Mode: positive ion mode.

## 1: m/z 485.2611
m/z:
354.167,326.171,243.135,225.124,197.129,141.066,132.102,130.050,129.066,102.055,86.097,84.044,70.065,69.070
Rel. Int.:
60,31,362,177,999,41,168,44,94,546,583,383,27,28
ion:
C16H24N3O6+,-,C11H19N2O4+,C11H17N2O3+,C10H17N2O2+,C6H9N2O2+,C6H14NO2+,C5H8NO3+,C5H9N2O2+,C4H8NO2+,C5H12N+,C4H6NO+,-,-
Result: Likely formula C22H36N4O8 ([M+H]+, ion C22H37N4O8+). Likely class: Polypeptides. RT 5.2 min.

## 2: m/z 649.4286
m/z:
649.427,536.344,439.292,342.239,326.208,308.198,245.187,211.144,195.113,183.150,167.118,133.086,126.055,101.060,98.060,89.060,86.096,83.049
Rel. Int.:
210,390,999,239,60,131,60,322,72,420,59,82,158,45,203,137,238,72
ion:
precursor,C27H46N5O6+,C22H39N4O5+,C17H32N3O4+,C16H28N3O4+,C16H26N3O3+,C12H25N2O3+,C11H19N2O2+,C10H15N2O2+,C10H19N2O+,C9H15N2O+,-,C6H8NO2+,C5H9O2+,C5H8NO+,-,C5H12N+,C5H7O+
Result: Likely formula C33H56N6O7 ([M+H]+, ion C33H57N6O7+). Likely class: Polypeptides. RT 5.2 min.

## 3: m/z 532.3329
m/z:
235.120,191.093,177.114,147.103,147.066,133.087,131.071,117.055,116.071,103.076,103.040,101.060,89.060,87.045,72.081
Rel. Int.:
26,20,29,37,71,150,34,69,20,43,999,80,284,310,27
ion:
-,-,-,-,-,-,-,C5H9O3+,-,C5H11O2+,C4H7O3+,C5H9O2+,C4H9O2+,C4H7O2+,-
Result: Likely formula C23H46O12 ([M+NH4]+, ion C23H50NO12+). Likely class: Carboxylic acids and derivatives. RT 5.2 min.

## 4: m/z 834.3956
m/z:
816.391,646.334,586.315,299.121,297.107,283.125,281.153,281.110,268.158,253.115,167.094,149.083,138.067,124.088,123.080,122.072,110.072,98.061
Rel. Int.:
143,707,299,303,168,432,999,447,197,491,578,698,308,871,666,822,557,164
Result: Unassigned. RT 5.2 min.

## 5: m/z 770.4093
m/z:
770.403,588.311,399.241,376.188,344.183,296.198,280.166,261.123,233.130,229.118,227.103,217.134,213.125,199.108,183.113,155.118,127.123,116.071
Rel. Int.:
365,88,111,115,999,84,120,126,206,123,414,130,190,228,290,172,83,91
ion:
precursor,-,-,-,C16H22N7O2+,-,C14H22N3O3+,C14H17N2O3+,-,C10H17N2O4+,-,C13H17N2O+,-,C9H15N2O3+,C9H15N2O2+,C8H15N2O+,C7H15N2+,C5H10NO2+
Result: Likely formula C38H55N7O10 ([M+H]+, ion C38H56N7O10+). RT 5.2 min.

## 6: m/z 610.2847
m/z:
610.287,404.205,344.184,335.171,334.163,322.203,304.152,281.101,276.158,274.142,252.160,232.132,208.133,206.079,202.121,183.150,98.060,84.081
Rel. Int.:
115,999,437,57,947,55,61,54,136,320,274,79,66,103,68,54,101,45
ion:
precursor,C20H31NNaO6+,C18H27NNaO4+,C15H27O8+,C16H25NNaO5+,-,C15H23NNaO4+,-,C14H23NNaO3+,C14H21NNaO3+,C14H22NO3+,-,C12H18NO2+,C9H13NNaO3+,C11H17NNaO+,-,C5H8NO+,C5H10N+
Result: Composition C28H45NNaO12+; not identified further. This ion alone may not settle the call. RT 5.2 min.

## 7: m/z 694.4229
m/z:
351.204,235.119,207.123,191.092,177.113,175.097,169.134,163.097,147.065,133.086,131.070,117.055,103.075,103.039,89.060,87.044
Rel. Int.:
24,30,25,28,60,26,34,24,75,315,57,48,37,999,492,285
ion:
-,-,-,-,C8H17O4+,-,-,-,C6H11O4+,-,C6H11O3+,C5H9O3+,-,C4H7O3+,C4H9O2+,C4H7O2+
Result: Likely formula C30H60O16 ([M+NH4]+, ion C30H64NO16+). Likely class: Carboxylic acids and derivatives. RT 5.2 min.
Chance of each structure for C30H60O16 [M+NH4]+: 0.11 CCOC(=O)COCCOCCOCCOCCOCCOCCOCCOCCOCCOCCOCCOCCOCCO (in silico) | 0.04 COCCOCCOCCOCCOCCOCCOCCOCCOCCOCCOCCOCCOCCOCC(=O)OC | 0.85 not listed

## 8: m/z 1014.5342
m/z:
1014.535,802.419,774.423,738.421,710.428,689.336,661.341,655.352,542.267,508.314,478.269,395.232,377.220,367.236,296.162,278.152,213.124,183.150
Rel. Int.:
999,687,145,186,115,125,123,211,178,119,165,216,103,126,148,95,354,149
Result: Not annotated. RT 5.2 min.

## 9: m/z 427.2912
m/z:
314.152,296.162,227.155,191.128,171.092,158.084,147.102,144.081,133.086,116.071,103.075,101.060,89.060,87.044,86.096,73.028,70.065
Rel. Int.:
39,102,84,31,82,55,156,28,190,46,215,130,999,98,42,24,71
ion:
-,-,-,-,-,-,C7H15O3+,-,-,-,C5H11O2+,C5H9O2+,C4H9O2+,C4H7O2+,-,-,-
Result: Likely formula C20H42O9 ([M+H]+, ion C20H43O9+). Likely class: Organooxygen compounds. RT 5.2 min.

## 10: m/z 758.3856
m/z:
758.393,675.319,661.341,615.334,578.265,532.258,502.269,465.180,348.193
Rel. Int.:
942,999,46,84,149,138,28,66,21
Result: Unassigned. RT 5.3 min.

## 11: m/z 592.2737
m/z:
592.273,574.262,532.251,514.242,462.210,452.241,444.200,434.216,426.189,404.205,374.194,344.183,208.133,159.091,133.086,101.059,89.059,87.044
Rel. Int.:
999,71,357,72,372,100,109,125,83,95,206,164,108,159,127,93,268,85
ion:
precursor,C28H41NNaO10+ (H2O lost),C26H39NNaO9+ (C2H4O2 lost),C26H37NNaO8+ (C2H6O3 lost),C22H33NNaO8+,C25H35NNaO5+,C22H31NNaO7+,-,C22H29NNaO6+,C20H31NNaO6+,C19H29NNaO5+,C18H27NNaO4+,C12H18NO2+,-,-,C5H9O2+,C4H9O2+,C4H7O2+
Result: Likely formula C28H43NO11 ([M+Na]+, ion C28H43NNaO11+). RT 5.3 min.

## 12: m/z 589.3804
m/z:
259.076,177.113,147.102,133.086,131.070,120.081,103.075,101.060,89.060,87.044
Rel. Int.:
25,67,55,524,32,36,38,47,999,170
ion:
-,C8H17O4+,C7H15O3+,-,-,-,-,C5H9O2+,C4H9O2+,C4H7O2+
Result: Composition C27H57O13+; not identified further. Likely class: Organooxygen compounds. RT 5.3 min.

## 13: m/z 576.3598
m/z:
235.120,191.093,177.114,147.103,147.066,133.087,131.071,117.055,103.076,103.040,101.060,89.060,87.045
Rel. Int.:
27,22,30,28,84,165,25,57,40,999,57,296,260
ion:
-,-,-,-,-,-,-,C5H9O3+,-,C4H7O3+,C5H9O2+,C4H9O2+,C4H7O2+
Result: Likely formula C25H50O13 ([M+NH4]+, ion C25H54NO13+). RT 5.3 min.

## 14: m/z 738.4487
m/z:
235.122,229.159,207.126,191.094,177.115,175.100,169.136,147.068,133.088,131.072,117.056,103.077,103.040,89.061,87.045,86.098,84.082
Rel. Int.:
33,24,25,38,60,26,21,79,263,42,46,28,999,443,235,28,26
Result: No annotation. RT 5.4 min.

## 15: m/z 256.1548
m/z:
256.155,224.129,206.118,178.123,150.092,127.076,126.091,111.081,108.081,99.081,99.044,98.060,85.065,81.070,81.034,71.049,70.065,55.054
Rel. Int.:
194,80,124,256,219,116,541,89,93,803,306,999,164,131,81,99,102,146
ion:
precursor,C12H18NO3+ (CH4O lost),C12H16NO2+ (CH6O2 lost),C11H16NO+ (C2H6O3 lost),C9H12NO+,C7H11O2+,C7H12NO+,C7H11O+,C7H10N+,C6H11O+,C5H7O2+,C5H8NO+,C5H9O+,C6H9+,C5H5O+,C4H7O+,C4H8N+,C4H7+
Result: Composition C13H22NO4+; not identified further. RT 5.4 min.

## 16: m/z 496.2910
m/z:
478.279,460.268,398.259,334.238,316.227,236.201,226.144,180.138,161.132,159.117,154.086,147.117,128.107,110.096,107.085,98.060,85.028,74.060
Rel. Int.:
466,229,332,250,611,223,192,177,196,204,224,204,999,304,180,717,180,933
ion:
C26H40NO7+ (H2O lost),C26H38NO6+ (2 H2O lost),-,C20H32NO3+,C20H30NO2+,C15H26NO+,C12H20NO3+,C11H18NO+,C12H17+,C12H15+,C8H12NO2+,C11H15+,C7H14NO+,C7H12N+,C8H11+,C5H8NO+,C4H5O2+,C3H8NO+
Result: Composition C26H42NO8+; not identified further. RT 5.4 min.

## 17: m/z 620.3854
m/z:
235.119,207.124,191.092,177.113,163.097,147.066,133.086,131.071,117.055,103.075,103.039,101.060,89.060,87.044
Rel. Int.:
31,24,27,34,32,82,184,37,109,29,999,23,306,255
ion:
-,-,-,-,-,C6H11O4+,-,-,C5H9O3+,-,C4H7O3+,-,C4H9O2+,C4H7O2+
Result: Likely formula C27H54O14 ([M+NH4]+, ion C27H58NO14+). Likely class: Carboxylic acids and derivatives. RT 5.4 min.

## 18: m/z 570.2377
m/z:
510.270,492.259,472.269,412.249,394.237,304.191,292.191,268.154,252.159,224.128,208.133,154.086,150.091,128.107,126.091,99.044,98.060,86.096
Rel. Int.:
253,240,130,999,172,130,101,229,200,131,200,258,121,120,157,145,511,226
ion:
C26H40NO9+ (COS lost),C26H38NO8+ (CH2O2S lost),C27H38NO6+ (H2O4S lost),C25H34NO4+,C25H32NO3+,C18H26NO3+,C17H26NO3+,C14H22NO4+,C14H22NO3+,C12H18NO3+,C12H18NO2+,C8H12NO2+,C9H12NO+,C7H14NO+,C7H12NO+,C5H7O2+,C5H8NO+,C5H12N+
Result: Composition C27H40NO10S+; not identified further. RT 5.4 min.

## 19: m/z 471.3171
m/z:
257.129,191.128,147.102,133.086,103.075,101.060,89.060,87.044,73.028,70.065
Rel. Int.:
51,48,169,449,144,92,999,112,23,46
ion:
-,C9H19O4+,C7H15O3+,-,C5H11O2+,C5H9O2+,C4H9O2+,C4H7O2+,-,-
Result: Composition C22H47O10+; not identified further. Likely class: Organooxygen compounds. RT 5.4 min.

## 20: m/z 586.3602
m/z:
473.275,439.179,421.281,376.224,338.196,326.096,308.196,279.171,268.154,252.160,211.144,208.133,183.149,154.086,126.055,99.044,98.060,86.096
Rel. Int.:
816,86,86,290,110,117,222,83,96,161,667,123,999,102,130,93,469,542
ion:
C25H37N4O5+,-,C22H37N4O4+,C20H30N3O4+,C18H28NO5+,-,C16H26N3O3+,C15H23N2O3+,C14H22NO4+,C14H22NO3+,C11H19N2O2+,C12H18NO2+,C10H19N2O+,C8H12NO2+,C6H8NO2+,C5H7O2+,C5H8NO+,C5H12N+
Result: Likely formula C31H47N5O6 ([M+H]+, ion C31H48N5O6+). Likely class: Polypeptides. RT 5.4 min.
Chance of each structure for C31H47N5O6 [M+H]+: 0.08 CCC(C)C(N)C(=O)N1CCCC1C(=O)N1CCCC1C(=O)NC(CC(C)C)C(=O)NC(Cc1ccccc1)C(=O)O (in silico) | 0.05 CC(C)CC(N)C(=O)N1CCCC1C(=O)N1CCCC1C(=O)NC(CC(C)C)C(=O)NC(Cc1ccccc1)C(=O)O (in silico) | 0.87 not listed

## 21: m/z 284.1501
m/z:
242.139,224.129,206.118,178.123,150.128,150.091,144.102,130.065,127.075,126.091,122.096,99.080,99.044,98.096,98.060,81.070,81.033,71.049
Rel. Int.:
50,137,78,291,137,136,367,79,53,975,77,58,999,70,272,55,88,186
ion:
C12H20NO4+ (C2H2O lost),C12H18NO3+ (C2H4O2 lost),C12H16NO2+ (C2H6O3 lost),C11H16NO+,C10H16N+,C9H12NO+,C7H14NO2+,C9H8N+,C7H11O2+,C7H12NO+,C8H12N+,C6H11O+,C5H7O2+,C6H12N+,C5H8NO+,C6H9+,C5H5O+,C4H7O+
Result: Composition C14H22NO5+; not identified further. RT 5.5 min.

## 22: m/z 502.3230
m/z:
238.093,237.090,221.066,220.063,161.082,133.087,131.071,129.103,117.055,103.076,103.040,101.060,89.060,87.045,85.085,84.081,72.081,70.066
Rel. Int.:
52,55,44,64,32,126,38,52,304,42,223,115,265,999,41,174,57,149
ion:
C8H16NO7+,-,C8H13O7+,-,-,-,-,-,C5H9O3+,C5H11O2+,C4H7O3+,C5H9O2+,C4H9O2+,C4H7O2+,-,-,-,-
Result: Likely formula C22H44O11 ([M+NH4]+, ion C22H48NO11+). Likely class: Carboxylic acids and derivatives. RT 5.5 min.

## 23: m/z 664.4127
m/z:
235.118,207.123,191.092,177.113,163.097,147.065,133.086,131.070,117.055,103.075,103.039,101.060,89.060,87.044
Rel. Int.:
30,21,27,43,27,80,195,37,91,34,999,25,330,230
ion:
-,-,-,C8H17O4+,-,C6H11O4+,-,-,C5H9O3+,-,C4H7O3+,-,C4H9O2+,C4H7O2+
Result: Likely formula C29H58O15 ([M+NH4]+, ion C29H62NO15+). Likely class: Carboxylic acids and derivatives. RT 5.5 min.

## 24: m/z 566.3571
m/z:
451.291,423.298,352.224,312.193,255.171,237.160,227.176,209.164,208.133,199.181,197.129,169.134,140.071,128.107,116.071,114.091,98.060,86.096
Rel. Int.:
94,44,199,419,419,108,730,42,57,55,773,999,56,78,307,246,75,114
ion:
C23H39N4O5+,C22H39N4O4+,C18H30N3O4+,-,C13H23N2O3+,C13H21N2O2+,C12H23N2O2+,-,C12H18NO2+,C11H23N2O+,C10H17N2O2+,C9H17N2O+,C7H10NO2+,C7H14NO+,C5H10NO2+,C6H12NO+,C5H8NO+,C5H12N+
Result: Likely formula C28H47N5O7 ([M+H]+, ion C28H48N5O7+). Likely class: Polypeptides. RT 5.5 min.

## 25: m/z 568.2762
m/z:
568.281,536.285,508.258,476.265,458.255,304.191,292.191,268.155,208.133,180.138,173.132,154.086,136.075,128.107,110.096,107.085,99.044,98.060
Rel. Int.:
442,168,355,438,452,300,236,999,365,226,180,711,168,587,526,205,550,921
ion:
precursor,-,-,C26H38NO7+ (C2H4O4 lost),C26H36NO6+,C18H26NO3+,C17H26NO3+,C14H22NO4+,C12H18NO2+,C11H18NO+,C13H17+,C8H12NO2+,C8H10NO+,C7H14NO+,C7H12N+,C8H11+,C5H7O2+,C5H8NO+
Result: Composition C28H42NO11+; not identified further. RT 5.6 min.

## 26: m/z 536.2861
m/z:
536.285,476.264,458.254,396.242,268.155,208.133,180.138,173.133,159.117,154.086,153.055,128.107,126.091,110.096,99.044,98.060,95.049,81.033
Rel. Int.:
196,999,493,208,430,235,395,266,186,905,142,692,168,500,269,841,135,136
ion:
precursor,C26H38NO7+ (C2H4O2 lost),C26H36NO6+ (C2H6O3 lost),-,C14H22NO4+,C12H18NO2+,C11H18NO+,C13H17+,C12H15+,C8H12NO2+,C8H9O3+,C7H14NO+,C7H12NO+,C7H12N+,C5H7O2+,C5H8NO+,C6H7O+,C5H5O+
Result: Composition C28H42NO9+; not identified further. Co-elutes with scan 25, which gives this ion as a fragment: possibly formed in the source. RT 5.6 min.

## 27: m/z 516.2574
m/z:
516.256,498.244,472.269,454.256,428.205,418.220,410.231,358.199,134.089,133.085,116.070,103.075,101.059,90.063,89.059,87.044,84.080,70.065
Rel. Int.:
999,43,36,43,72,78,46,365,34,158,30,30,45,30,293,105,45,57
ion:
precursor,-,C25H39NNaO6+ (CO2 lost),C25H37NNaO5+ (CH2O3 lost),-,C21H33NNaO6+ (C5H6O2 lost),C23H33NNaO4+,C19H29NNaO4+,-,-,C5H10NO2+,C5H11O2+,C5H9O2+,-,C4H9O2+,C4H7O2+,C5H10N+,C4H8N+
Result: Composition C26H39NNaO8+; not identified further. This ion alone may not settle the call. RT 5.6 min.

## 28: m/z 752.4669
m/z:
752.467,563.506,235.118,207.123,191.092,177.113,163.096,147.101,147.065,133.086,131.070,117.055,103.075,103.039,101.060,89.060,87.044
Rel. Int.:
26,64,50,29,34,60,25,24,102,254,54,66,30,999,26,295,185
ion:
precursor,-,C10H19O6+,-,-,C8H17O4+,-,-,C6H11O4+,-,C6H11O3+,C5H9O3+,-,C4H7O3+,-,C4H9O2+,C4H7O2+
Result: Likely formula C33H66O17 ([M+NH4]+, ion C33H70NO17+). Likely class: Carboxylic acids and derivatives. RT 5.7 min.

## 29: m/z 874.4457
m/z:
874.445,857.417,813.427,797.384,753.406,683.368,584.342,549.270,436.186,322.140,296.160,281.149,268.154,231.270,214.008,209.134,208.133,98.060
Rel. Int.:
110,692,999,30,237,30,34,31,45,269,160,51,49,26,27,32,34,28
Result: Not annotated. RT 5.7 min.

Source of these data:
Sample origin: Burkholderia
Mass spectrometer: Orbitrap ID-X
Method: Orbitrap ID-X LC-MS/MS
Extract: XAD resin
Study: Non-targeted LC-MS/MS of culture extract of heterologous lasso peptide production strains
Keywords: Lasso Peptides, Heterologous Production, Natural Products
